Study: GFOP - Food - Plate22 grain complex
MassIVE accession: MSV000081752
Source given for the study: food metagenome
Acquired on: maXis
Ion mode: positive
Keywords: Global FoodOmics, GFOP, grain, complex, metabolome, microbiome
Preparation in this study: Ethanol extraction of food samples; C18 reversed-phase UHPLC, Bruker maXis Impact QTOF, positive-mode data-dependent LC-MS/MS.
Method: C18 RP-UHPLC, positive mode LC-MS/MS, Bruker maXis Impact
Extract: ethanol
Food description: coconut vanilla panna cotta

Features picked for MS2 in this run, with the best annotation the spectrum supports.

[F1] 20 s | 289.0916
# strong [> 50 %]
127.039 [C6H7O3+]
# medium [10–50 %]
99.045 [C5H7O2+],109.029 [C6H5O2+],130.050
# weak [≤ 10 %]
69.035,81.034 [C5H5O+],85.029 [C4H5O2+],97.029 [C5H5O2+],110.033,111.044,123.048,128.042,151.039,223.060
Composition C12H17O8+; not identified further.

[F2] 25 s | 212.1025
# strong [> 50 %]
138.103 [C7H12N3+ (loss of C2H2O3)],166.098 [C8H12N3O+ (loss of CH2O2)]
# medium [10–50 %]
121.075,125.071 [C6H9N2O+ (loss of C3H5NO2)],167.102,184.107,212.103 [precursor]
# weak [≤ 10 %]
70.066,98.977,110.974,116.989,149.058,153.055 [C8H9O3+ (loss of CH5N3)],154.072
Ion C9H14N3O3+, likely [M+H]+ of C9H13N3O3; structure open. Likely class: Carboxylic acids and derivatives.

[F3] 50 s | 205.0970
# strong [> 50 %]
118.066 [C8H8N+ (loss of C3H5NO2)],146.060 [C9H8NO+ (loss of C2H5NO)]
# medium [10–50 %]
115.055 [C9H7+ (loss of C2H6N2O2)],117.058 [C8H7N+•],130.065 [C9H8N+ indolylmethyl (quinolinium)],132.080 [C9H10N+ (loss of C2H3NO2)],142.066 [C10H8N+ (loss of CH5NO2)],143.074 [C10H9N+•],144.081 [C10H10N+ (loss of CH3NO2)],159.093 [C10H11N2+ tryptophan immonium],170.059,188.070 [C11H10NO2+ (loss of NH3)]
# weak [≤ 10 %]
91.055 [C7H7+],119.068
C11H12N2O2, seen as [M+H]+. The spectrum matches Tryptophan, NC(Cc1c[nH]c2ccccc12)C(=O)O (MSI level 2). Belongs to Indoles and derivatives.

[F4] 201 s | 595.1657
# strong [> 50 %]
325.071 [C18H13O6+],337.070 [C19H13O6+],355.081 [C19H15O7+],379.080,409.093,421.093,439.103,457.113 [C23H21O10+]
# medium [10–50 %]
295.061 [C17H11O5+],349.069,391.082,403.083,427.100 [C22H19O9+],481.111 [C25H21O10+]
Putatively Vicenin 2 (C27H30O15, [M+H]+): O=c1cc(-c2ccc(O)cc2)oc2c(C3OC(CO)C(O)C(O)C3O)c(O)c(C3OC(CO)C(O)C(O)C3O)c(O)c12 Could also be 5,7-dihydroxy-3-(4-hydroxyphenyl)-6,8-bis[3,4,5-trihydroxy-6-(hydroxymethyl)oxan-2-yl]chromen-4-one (O=c1c(-c2ccc(O)cc2)coc2c(C3OC(CO)C(O)C(O)C3O)c(O)c(C3OC(CO)C(O)C(O)C3O)c(O)c12). Belongs to Phenylpropanoids and polyketides > Flavonoids.

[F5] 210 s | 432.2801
# strong [> 50 %]
89.060 [C4H9O2+],133.086 [C6H13O3+]
# medium [10–50 %]
86.097,120.081,177.112 [C8H17O4+],183.113,201.123,415.253 [C18H39O10+ (loss of NH3)]
# weak [≤ 10 %]
72.081,102.056,134.089,157.134,176.107 [C11H14NO+],221.137
Composition C18H42NO10+; not identified further. Likely class: Organooxygen compounds.

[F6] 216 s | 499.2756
# strong [> 50 %]
89.061 [C4H9O2+],111.045 [C6H7O2+],133.086 [C6H13O3+],155.071 [C8H11O3+]
# medium [10–50 %]
87.045 [C4H7O2+],99.045 [C5H7O2+],125.060 [C7H9O2+],129.054 [C6H9O3+],131.071 [C6H11O3+],151.095,173.078,175.097 [C8H15O4+],177.114 [C8H17O4+],499.274 [precursor]
Ion C22H43O12+, likely [M+H]+ of C22H42O12; structure open.
Candidates for C22H42O12 [M+H]+, with the chance of each: OCCOCCOCCOCCOC1COC2C(OCCOCCOCCOCCO)COC12 0.43; O=C(CCCCC(=O)OCCOCCOCCOCCO)OCCOCCOCCOCCO 0.11; something else 0.46

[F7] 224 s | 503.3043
# strong [> 50 %]
89.060 [C4H9O2+],133.086 [C6H13O3+]
# medium [10–50 %]
177.112 [C8H17O4+]
# weak [≤ 10 %]
70.066,87.045 [C4H7O2+],90.064,107.069,120.079,131.071 [C6H11O3+],134.090,175.095,178.114,221.138 [C10H21O5+]
Neutral formula C22H46O12 ([M+H]+); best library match undecaethylene glycol, SMILES OCCOCCOCCOCCOCCOCCOCCOCCOCCOCCOCCO. Belongs to Organic oxygen compounds > Organooxygen compounds.

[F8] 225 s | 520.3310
# strong [> 50 %]
89.061 [C4H9O2+],133.086 [C6H13O3+]
# medium [10–50 %]
177.112 [C8H17O4+],503.306 [C22H47O12+ (loss of NH3)]
# weak [≤ 10 %]
87.045 [C4H7O2+],90.064,107.070,120.081,131.070 [C6H11O3+],134.089,221.139 [C10H21O5+],265.164,504.307,520.332 [precursor]
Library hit: undecaethylene glycol; C22H46O12; [M+NH4]+; OCCOCCOCCOCCOCCOCCOCCOCCOCCOCCOCCO. (Organic oxygen compounds > Organooxygen compounds)

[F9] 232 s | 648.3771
# strong [> 50 %]
133.085 [C6H13O3+],631.351 [C28H55O15+ (loss of NH3)]
# medium [10–50 %]
87.045 [C4H7O2+],89.060 [C4H9O2+],99.044 [C5H7O2+],111.044 [C6H7O2+],155.070 [C8H11O3+],173.081 [C8H13O4+],177.112 [C8H17O4+],199.096 [C10H15O4+],243.121,305.159 [C14H25O7+],632.354,648.379 [precursor]
Ion C28H58NO15+, likely [M+NH4]+ of C28H54O15; structure open.
Candidates for C28H54O15 [M+NH4]+, with the chance of each: OCCOCCOCCOCCOCCOCCOC1COC2C(OCCOCCOCCOCCOCCO)COC12 (in silico) 0.08; O=C(O)CCCCC(=O)OCCOCCOCCOCCOCCOCCOCCOCCOCCOCCOCCO 0.05; something else 0.87

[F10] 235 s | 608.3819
# strong [> 50 %]
133.085 [C6H13O3+]
# medium [10–50 %]
89.060 [C4H9O2+],177.111,591.356
# weak [≤ 10 %]
87.045,131.070,134.089,175.096,178.114,221.137 [C10H21O5+],265.163,315.154,592.358,608.381 [precursor]
Putatively HO-PEG13-OH (C26H54O14, [M+NH4]+): OCCOCCOCCOCCOCCOCCOCCOCCOCCOCCOCCOCCOCCO

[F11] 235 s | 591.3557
# strong [> 50 %]
89.060 [C4H9O2+],133.086 [C6H13O3+]
# medium [10–50 %]
177.110
# weak [≤ 10 %]
87.047,90.063,117.091 [C6H13O2+],129.100,131.070 [C6H11O3+],134.088,175.092,178.116,221.137,287.056
C26H54O14, seen as [M+H]+. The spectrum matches HO-PEG13-OH, OCCOCCOCCOCCOCCOCCOCCOCCOCCOCCOCCOCCOCCO (MSI level 2). Co-elutes with F10, which gives this ion as a fragment: possibly formed in the source.

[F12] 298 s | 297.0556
# strong [> 50 %]
158.976 [C7H5Cl2+],160.973
# medium [10–50 %]
109.077 [C6H9N2+],172.993 [C8H7Cl2+],174.990,176.039 [C11H9Cl+•],200.988 [C9H7Cl2O+ (loss of C5H8N2)],255.008 [C11H9Cl2N2O+ (loss of C3H6)],257.006,297.056 [precursor]
# weak [≤ 10 %]
141.068,159.979,202.983,286.049
imazalil, C=CCOC(Cn1ccnc1)c1ccc(Cl)cc1Cl; C14H14Cl2N2O, [M+H]+. No standard was run. Likely class: Benzene and substituted derivatives.
Candidates for C14H14Cl2N2O [M+H]+, with the chance of each: imazalil, C=CCOC(Cn1ccnc1)c1ccc(Cl)cc1Cl 1.00; something else 0.00

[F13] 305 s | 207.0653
# strong [> 50 %]
149.023 [C8H5O3+ (loss of C3H6O)],164.047 [C9H8O3+•],192.042 [C10H8O4+•],207.065 [precursor]
# medium [10–50 %]
91.055,121.065 [C8H9O+ (loss of C3H2O3)],135.044 [C8H7O2+ (loss of C3H4O2)],146.036 [C9H6O2+•],148.052 [C9H8O2+•],151.076 [C9H11O2+ (loss of C2O2)],162.031 [C9H6O3+•],163.039 [C9H7O3+ (loss of C2H4O)],163.075 [C10H11O2+ (loss of CO2)],191.034 [C10H7O4+ (loss of CH4)]
[M+H]+ of Citropten (C11H10O4); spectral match. c1cc2c(OC)cc(OC)cc2oc1=O Isomers are not excluded. Class: Phenylpropanoids and polyketides > Coumarins and derivatives.

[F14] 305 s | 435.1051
# strong [> 50 %]
229.048 [C11H10NaO4+]
# medium [10–50 %]
230.051,247.058 [C11H12NaO5+]
# weak [≤ 10 %]
207.065,244.050,248.062,253.054
Composition C22H20NaO8+; not identified further.

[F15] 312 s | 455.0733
# strong [> 50 %]
239.031 [C12H8NaO4+]
# medium [10–50 %]
240.033,257.041 [C12H10NaO5+]
# weak [≤ 10 %]
258.042
Composition C24H16NaO8+; not identified further. Likely class: Coumarins and derivatives.

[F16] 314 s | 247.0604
# strong [> 50 %]
217.013
# medium [10–50 %]
189.018,232.036 [C12H8O5+•]
# weak [≤ 10 %]
161.024 [C9H5O3+ (loss of C4H6O2)],218.016,235.023,247.061 [precursor]
Isopimpinellin, C13H10O5, [M+H]+, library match (level 2). SMILES COc1c2ccoc2c(OC)c2oc(=O)ccc12. Class: Coumarins and derivatives.

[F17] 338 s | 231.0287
# strong [> 50 %]
160.016,175.040 [C10H7O3+ (loss of C2O2)],188.010,203.034 [C11H7O4+ (loss of CO)],218.022 [C11H6O5+•]
# medium [10–50 %]
89.041,132.022,143.014,145.029 [C9H5O2+ (loss of C3H2O3)],147.044 [C9H7O2+ (loss of C3O3)],161.020
# weak [≤ 10 %]
173.026,176.041,189.013
Composition C12H7O5+; not identified further.

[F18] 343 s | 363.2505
# strong [> 50 %]
193.120 [C10H18NaO2+]
# medium [10–50 %]
153.125 [C8H18NaO+],203.052
# weak [≤ 10 %]
135.117 [C10H15+],171.138 [C10H19O2+],185.043,194.120,211.131 [C10H20NaO3+],245.106
Composition C20H36NaO4+; not identified further.

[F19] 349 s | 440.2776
# strong [> 50 %]
184.074 [C5H15NO4P+]
# medium [10–50 %]
104.107 [C5H14NO+],440.277 [precursor]
# weak [≤ 10 %]
86.097,125.000 [C2H6O4P+],185.077,257.211 [C15H29O3+],258.218,422.267 [C20H41NO6P+ (loss of H2O)]
Level 3: LPC 12:0 | C20H42NO7P | [M+H]+.

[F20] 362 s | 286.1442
# strong [> 50 %]
201.055 [C12H9O3+ (loss of C5H11N)]
# medium [10–50 %]
115.055 [C9H7+],135.045 [C8H7O2+],143.049 [C10H7O+],171.044 [C11H7O2+],173.061,286.143 [precursor]
# weak [≤ 10 %]
112.079,136.049,144.054,145.064 [C10H9O+],151.100,159.043,202.058
[M+H]+ of Piperine (C17H19NO3); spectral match. c1(C=CC=CC(=O)N2CCCCC2)ccc2c(c1)OCO2. Belongs to Alkaloids and derivatives.

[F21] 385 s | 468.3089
# strong [> 50 %]
184.074 [C5H15NO4P+]
# medium [10–50 %]
104.108 [C5H14NO+],468.308 [precursor]
# weak [≤ 10 %]
86.098,125.000 [C2H6O4P+],185.077,258.110 [C8H21NO6P+],285.242 [C17H33O3+],450.299
lysophosphatidylcholine; LPC 14:0; C22H46NO7P; [M+H]+.

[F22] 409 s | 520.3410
# strong [> 50 %]
184.074 [C5H15NO4P+]
# medium [10–50 %]
104.108 [C5H14NO+],520.341 [precursor]
# weak [≤ 10 %]
86.097 [C5H12N+],105.112,125.000 [C2H6O4P+],185.077,258.110,337.276,502.332 [C26H49NO6P+ (loss of H2O)]
LPC 18:2, C26H50NO7P, [M+H]+; lysophosphatidylcholine by its class-specific fragments.

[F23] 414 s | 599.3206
# strong [> 50 %]
339.291 [C21H39O3+]
# medium [10–50 %]
155.012 [C3H8O5P+],340.294
# weak [≤ 10 %]
98.986,173.022,247.243,261.038 [C6H14O9P+],265.253 [C18H33O+],335.075,341.298
Ion C27H52O12P+, likely [M+H]+ of C27H51O12P; structure open. Likely class: Glycerophospholipids.

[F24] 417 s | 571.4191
# strong [> 50 %]
297.204 [C15H30NaO4+]
# medium [10–50 %]
294.196,298.208
# weak [≤ 10 %]
203.112,294.698,331.181,349.193
Composition C30H60NaO8+; not identified further. Likely class: Glycerolipids.

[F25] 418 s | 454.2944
# strong [> 50 %]
313.275 [C19H37O3+]
# medium [10–50 %]
282.281 [C18H36NO+],314.277
# weak [≤ 10 %]
85.102,98.986,149.025,155.013,216.063,239.237 [C16H31O+],275.152,283.283,315.280
Level 3: LPE 16:0 | C21H44NO7P | [M+H]+. The spectrum gives chain length, not branching or attachment site.

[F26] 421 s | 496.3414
# strong [> 50 %]
184.074 [C5H15NO4P+]
# medium [10–50 %]
104.108 [C5H14NO+],496.341 [precursor]
# weak [≤ 10 %]
86.098 [C5H12N+],125.000 [C2H6O4P+],185.077,258.110,313.275 [C19H37O3+],478.331 [C24H49NO6P+ (loss of H2O)]
Fragments are those of a lysophosphatidylcholine. Mass fits LPC 16:0, C24H50NO7P, as [M+H]+.

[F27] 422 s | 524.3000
# strong [> 50 %]
339.291 [C21H39O3+]
# medium [10–50 %]
155.011 [C3H8O5P+],173.021 [C3H10O6P+],340.295,352.286 [C21H38NO3+]
# weak [≤ 10 %]
88.040 [C3H6NO2+],98.985 [H4O4P+],109.101 [C8H13+],121.103,135.118,184.072,247.243,265.253 [C18H33O+],341.302
C24H46NO9P, [M+H]+: LPS 18:1 or an isomer (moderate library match). The chain is known only by its carbons and double bonds. (lysophosphatidylserine)

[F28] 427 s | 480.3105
# strong [> 50 %]
339.291 [C21H39O3+]
# medium [10–50 %]
308.296 [C20H38NO+],340.294
# weak [≤ 10 %]
95.086,98.984,121.103,135.117,155.011 [C3H8O5P+],173.022,216.062,265.254,309.300,341.298
Fragments are those of a lysophosphatidylethanolamine. Mass fits LPE 18:1, C23H46NO7P, as [M+H]+.

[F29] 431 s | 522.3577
# strong [> 50 %]
184.074 [C5H15NO4P+]
# medium [10–50 %]
104.108 [C5H14NO+],522.358 [precursor]
# weak [≤ 10 %]
86.098,125.001 [C2H6O4P+],185.078,258.111,339.291 [C21H39O3+],504.347 [C26H51NO6P+ (loss of H2O)]
Level 3: LPC 18:1 | C26H52NO7P | [M+H]+.

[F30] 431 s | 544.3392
# strong [> 50 %]
485.266 [C23H43NaO7P+ (loss of C3H9N)]
# medium [10–50 %]
104.108 [C5H14NO+],146.983 [C2H5NaO4P+],339.291 [C21H39O3+],486.270,544.339 [precursor]
# weak [≤ 10 %]
86.098,240.102,340.295,475.215,487.273,504.346,541.332,541.830
Ion C26H52NNaO7P+, likely [M+Na]+ of C26H52NO7P; structure open. Likely class: Glycerophospholipids.

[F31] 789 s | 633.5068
# strong [> 50 %]
633.507 [precursor]
# medium [10–50 %]
411.347
# weak [≤ 10 %]
127.112 [C8H15O+],183.175 [C12H23O+],383.316,384.319,405.298 [C23H42NaO4+],412.350,433.329 [C25H46NaO4+],439.378,461.360 [C27H50NaO4+],467.410,468.414,489.392 [C29H54NaO4+]
Ion C37H70NaO6+, likely [M+Na]+ of C37H70O6; structure open. Likely class: Glycerolipids.

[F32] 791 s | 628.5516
# strong [> 50 %]
383.315 [C23H43O4+],411.347 [C25H47O4+]
# medium [10–50 %]
127.112 [C8H15O+],183.175 [C12H23O+],384.319,412.351,439.378 [C27H51O4+],467.410 [C29H55O4+],468.412
# weak [≤ 10 %]
95.087 [C7H11+],109.102 [C8H13+],155.143 [C10H19O+],211.205 [C14H27O+],440.382
Level 3: TG 34:0 | C37H70O6 | [M+NH4]+.
